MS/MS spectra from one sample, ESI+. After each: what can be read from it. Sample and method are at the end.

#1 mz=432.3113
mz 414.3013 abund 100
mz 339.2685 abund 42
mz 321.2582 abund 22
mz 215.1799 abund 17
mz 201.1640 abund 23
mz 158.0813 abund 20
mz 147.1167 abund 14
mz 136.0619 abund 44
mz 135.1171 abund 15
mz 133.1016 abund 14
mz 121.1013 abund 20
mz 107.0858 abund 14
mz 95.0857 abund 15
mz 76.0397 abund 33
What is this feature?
Glycoursodeoxycholic acid, CC(CCC(=O)NCC(=O)O)C1CCC2C3C(O)CC4CC(O)CCC4(C)C3CCC12C or a close isomer (C26H43NO5, [M+H-H2O]+). Observed at 4.8 min.
Ranked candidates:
36% Glycoursodeoxycholic acid, CC(CCC(=O)NCC(=O)O)C1CCC2C3C(O)CC4CC(O)CCC4(C)C3CCC12C as [M+H-H2O]+
9% CC(CCC(=O)NCC(=O)O)C1CCC2C3CC=C4CC(O)CCC4(C)C3CCC12C as [M+H]+
8% glycodeoxycholic acid, CC(CCC(=O)NCC(=O)O)C1CCC2C3CCC4CC(O)CCC4(C)C3CC(O)C12C as [M+H-H2O]+
5% Glycohyodeoxycholic acid, CC(CCC(=O)NCC(=O)O)C1CCC2C3CC(O)C4CC(O)CCC4(C)C3CCC12C as [M+H-H2O]+
42% not listed
Peak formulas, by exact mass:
76.0397 C2H6NO2+
95.0857 C7H11+
107.0858 C8H11+
147.1167 C11H15+
158.0813 C7H12NO3+
201.1640 C15H21+
215.1799 C16H23+
321.2582 C24H33+
339.2685 C24H35O+
414.3013 C26H40NO3+

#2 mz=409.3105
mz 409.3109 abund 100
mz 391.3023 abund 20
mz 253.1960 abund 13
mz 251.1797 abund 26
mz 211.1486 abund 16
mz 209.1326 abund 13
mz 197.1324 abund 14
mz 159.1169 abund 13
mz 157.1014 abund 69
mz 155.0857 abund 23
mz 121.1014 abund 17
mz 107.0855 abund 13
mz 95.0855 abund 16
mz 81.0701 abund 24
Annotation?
The ion is C28H41O2+. Observed at 4.8 min.
Peak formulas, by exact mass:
81.0701 C6H9+
95.0855 C7H11+
107.0855 C8H11+
155.0857 C12H11+
157.1014 C12H13+
159.1169 C12H15+
197.1324 C15H17+
209.1326 C16H17+
211.1486 C16H19+
251.1797 C19H23+
253.1960 C19H25+
409.3109 C28H41O2+ precursor

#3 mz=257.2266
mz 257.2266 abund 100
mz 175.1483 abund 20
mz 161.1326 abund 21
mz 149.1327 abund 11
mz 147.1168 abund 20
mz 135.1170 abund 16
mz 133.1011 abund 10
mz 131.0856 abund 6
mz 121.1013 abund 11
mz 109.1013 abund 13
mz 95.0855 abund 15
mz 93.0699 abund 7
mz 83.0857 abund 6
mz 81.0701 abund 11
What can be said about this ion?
The ion is C19H29+. Class: Steroids and steroid derivatives. Observed at 4.8 min.
Ranked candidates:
12% Androstane-3,17-diol, CC12CCC3C(CCC4CC(O)CCC43C)C1CCC2O as [M+H-2H2O]+
9% CC12CCCC1C1CC=C3CC(O)CCC3(C)C1CC2 as [M+H-H2O]+
9% CC12CCCC=C1CCC1C2CCC2(C)C(O)CCC12 as [M+H-H2O]+
70% not listed
Peak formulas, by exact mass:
81.0701 C6H9+
83.0857 C6H11+
93.0699 C7H9+
95.0855 C7H11+
109.1013 C8H13+
131.0856 C10H11+
147.1168 C11H15+
149.1327 C11H17+
161.1326 C12H17+
175.1483 C13H19+
257.2266 C19H29+ precursor

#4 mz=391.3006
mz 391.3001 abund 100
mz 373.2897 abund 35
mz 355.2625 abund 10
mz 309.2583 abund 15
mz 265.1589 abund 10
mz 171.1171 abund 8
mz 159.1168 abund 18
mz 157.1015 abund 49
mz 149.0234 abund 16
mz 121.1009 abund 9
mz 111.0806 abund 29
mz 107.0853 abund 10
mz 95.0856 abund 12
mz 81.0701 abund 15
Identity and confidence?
Ion formula probably C28H39O+. Another ion of the same compound would help confirm this. Observed at 4.8 min.
Peak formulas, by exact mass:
81.0701 C6H9+
95.0856 C7H11+
107.0853 C8H11+
111.0806 C7H11O+
157.1015 C12H13+
159.1168 C12H15+
171.1171 C13H15+
265.1589 C19H21O+
309.2583 C23H33+
373.2897 C28H37+
391.3001 C28H39O+ precursor

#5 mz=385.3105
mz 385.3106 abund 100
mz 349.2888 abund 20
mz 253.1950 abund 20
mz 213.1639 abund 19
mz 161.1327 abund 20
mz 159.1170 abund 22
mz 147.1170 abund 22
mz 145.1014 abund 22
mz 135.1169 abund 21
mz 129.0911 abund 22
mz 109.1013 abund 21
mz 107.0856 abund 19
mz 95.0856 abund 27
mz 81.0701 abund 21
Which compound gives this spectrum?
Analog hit: 24-oxocholesterol (LMST01010133) | CC(C)C(=O)CCC(C)C1CCC2C3CC=C4CC(O)CCC4(C)C3CCC12C | [M+H-H2O]+ | delta +1.9793 | +O -CH2. That gives C26H41O2+. The scaffold is a hypothesis. Observed at 4.8 min.
Peak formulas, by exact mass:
81.0701 C6H9+
95.0856 C7H11+
107.0856 C8H11+
109.1013 C8H13+
129.0911 C7H13O2+
145.1014 C11H13+
147.1170 C11H15+
159.1170 C12H15+
161.1327 C12H17+
213.1639 C16H21+
253.1950 C19H25+
385.3106 C26H41O2+ precursor

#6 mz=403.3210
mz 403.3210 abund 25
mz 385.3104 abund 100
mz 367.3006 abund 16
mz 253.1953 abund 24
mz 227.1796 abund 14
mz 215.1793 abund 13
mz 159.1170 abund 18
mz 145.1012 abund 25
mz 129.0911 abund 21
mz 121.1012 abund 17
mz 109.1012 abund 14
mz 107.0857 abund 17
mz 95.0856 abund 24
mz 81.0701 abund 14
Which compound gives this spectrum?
The ion is C26H43O3+. Observed at 4.8 min.
Peak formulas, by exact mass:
81.0701 C6H9+
95.0856 C7H11+
107.0857 C8H11+
109.1012 C8H13+
129.0911 C7H13O2+
145.1012 C11H13+
159.1170 C12H15+
215.1793 C16H23+
227.1796 C17H23+
367.3006 C26H39O+
385.3104 C26H41O2+
403.3210 C26H43O3+ precursor

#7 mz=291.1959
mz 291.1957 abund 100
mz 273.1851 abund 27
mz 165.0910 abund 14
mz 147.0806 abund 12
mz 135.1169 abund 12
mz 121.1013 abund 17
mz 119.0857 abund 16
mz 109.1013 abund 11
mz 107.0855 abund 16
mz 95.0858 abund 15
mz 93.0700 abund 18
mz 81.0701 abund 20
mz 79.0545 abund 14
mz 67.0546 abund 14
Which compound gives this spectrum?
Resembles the [M+H]+ spectrum of FA 18:4 (m/z 277.2162); the precursor differs by +O -H2. That gives C18H26O3 ([M+H]+). Probably CH2 oxidized to a carbonyl; the site is not known. The link is tentative. Observed at 4.9 min.
Peak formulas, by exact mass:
67.0546 C5H7+
79.0545 C6H7+
81.0701 C6H9+
93.0700 C7H9+
95.0858 C7H11+
107.0855 C8H11+
109.1013 C8H13+
119.0857 C9H11+
147.0806 C10H11O+
165.0910 C10H13O2+
273.1851 C18H25O2+
291.1957 C18H27O3+ precursor

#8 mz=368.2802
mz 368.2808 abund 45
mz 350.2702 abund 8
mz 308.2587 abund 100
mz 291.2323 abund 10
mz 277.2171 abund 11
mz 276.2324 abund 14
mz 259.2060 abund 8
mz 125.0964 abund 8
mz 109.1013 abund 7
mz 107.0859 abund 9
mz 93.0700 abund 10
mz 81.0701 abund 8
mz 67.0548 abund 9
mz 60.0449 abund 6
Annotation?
The ion is C21H38NO4+. Observed at 4.9 min.
Peak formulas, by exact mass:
60.0449 C2H6NO+
67.0548 C5H7+
81.0701 C6H9+
93.0700 C7H9+
107.0859 C8H11+
109.1013 C8H13+
125.0964 C8H13O+
259.2060 C18H27O+
276.2324 C18H30NO+
277.2171 C18H29O2+
291.2323 C19H31O2+
308.2587 C19H34NO2+
350.2702 C21H36NO3+
368.2808 C21H38NO4+ precursor

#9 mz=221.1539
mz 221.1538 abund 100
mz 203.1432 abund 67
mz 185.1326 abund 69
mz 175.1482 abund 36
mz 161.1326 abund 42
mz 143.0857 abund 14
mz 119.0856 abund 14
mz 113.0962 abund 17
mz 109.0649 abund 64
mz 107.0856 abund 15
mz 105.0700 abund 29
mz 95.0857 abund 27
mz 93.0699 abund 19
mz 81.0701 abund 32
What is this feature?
The ion is C14H21O2+. Observed at 4.9 min.
Peak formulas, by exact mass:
81.0701 C6H9+
93.0699 C7H9+
95.0857 C7H11+
105.0700 C8H9+
107.0856 C8H11+
109.0649 C7H9O+
113.0962 C7H13O+
119.0856 C9H11+
143.0857 C11H11+
161.1326 C12H17+
175.1482 C13H19+
185.1326 C14H17+
203.1432 C14H19O+
221.1538 C14H21O2+ precursor

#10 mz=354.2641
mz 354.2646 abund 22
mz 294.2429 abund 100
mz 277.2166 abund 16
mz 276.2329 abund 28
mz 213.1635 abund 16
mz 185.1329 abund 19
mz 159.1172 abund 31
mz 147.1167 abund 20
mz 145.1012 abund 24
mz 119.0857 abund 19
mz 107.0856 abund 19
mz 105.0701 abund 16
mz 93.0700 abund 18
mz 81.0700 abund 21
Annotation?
The ion is C20H36NO4+. Observed at 4.9 min.
Peak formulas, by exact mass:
81.0700 C6H9+
93.0700 C7H9+
105.0701 C8H9+
107.0856 C8H11+
119.0857 C9H11+
145.1012 C11H13+
147.1167 C11H15+
159.1172 C12H15+
185.1329 C14H17+
276.2329 C18H30NO+
277.2166 C18H29O2+
294.2429 C18H32NO2+
354.2646 C20H36NO4+ precursor

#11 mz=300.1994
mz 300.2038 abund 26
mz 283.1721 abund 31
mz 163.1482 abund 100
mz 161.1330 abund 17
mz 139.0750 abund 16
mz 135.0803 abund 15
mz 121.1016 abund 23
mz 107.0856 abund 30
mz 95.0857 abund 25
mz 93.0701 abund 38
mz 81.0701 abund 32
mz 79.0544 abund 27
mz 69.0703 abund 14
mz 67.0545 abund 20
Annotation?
The ion is C16H30NO2S+. Observed at 4.9 min.
Peak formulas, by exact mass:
67.0545 C5H7+
69.0703 C5H9+
79.0544 C6H7+
81.0701 C6H9+
93.0701 C7H9+
95.0857 C7H11+
107.0856 C8H11+
135.0803 C9H11O+
139.0750 C8H11O2+
161.1330 C12H17+
163.1482 C12H19+
283.1721 C16H27O2S+

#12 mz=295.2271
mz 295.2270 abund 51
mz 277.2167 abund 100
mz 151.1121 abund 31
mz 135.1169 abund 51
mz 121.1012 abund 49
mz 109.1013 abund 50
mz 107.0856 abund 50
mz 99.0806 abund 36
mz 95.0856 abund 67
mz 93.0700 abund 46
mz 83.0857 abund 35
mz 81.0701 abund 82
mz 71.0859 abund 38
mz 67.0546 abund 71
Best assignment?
The ion is C18H31O3+. Observed at 5.0 min.
Peak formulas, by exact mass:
67.0546 C5H7+
71.0859 C5H11+
81.0701 C6H9+
83.0857 C6H11+
93.0700 C7H9+
95.0856 C7H11+
99.0806 C6H11O+
107.0856 C8H11+
109.1013 C8H13+
151.1121 C10H15O+
277.2167 C18H29O2+
295.2270 C18H31O3+ precursor

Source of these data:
Source given for the study: environmental samples
MS platform: Q Exactive
Preparation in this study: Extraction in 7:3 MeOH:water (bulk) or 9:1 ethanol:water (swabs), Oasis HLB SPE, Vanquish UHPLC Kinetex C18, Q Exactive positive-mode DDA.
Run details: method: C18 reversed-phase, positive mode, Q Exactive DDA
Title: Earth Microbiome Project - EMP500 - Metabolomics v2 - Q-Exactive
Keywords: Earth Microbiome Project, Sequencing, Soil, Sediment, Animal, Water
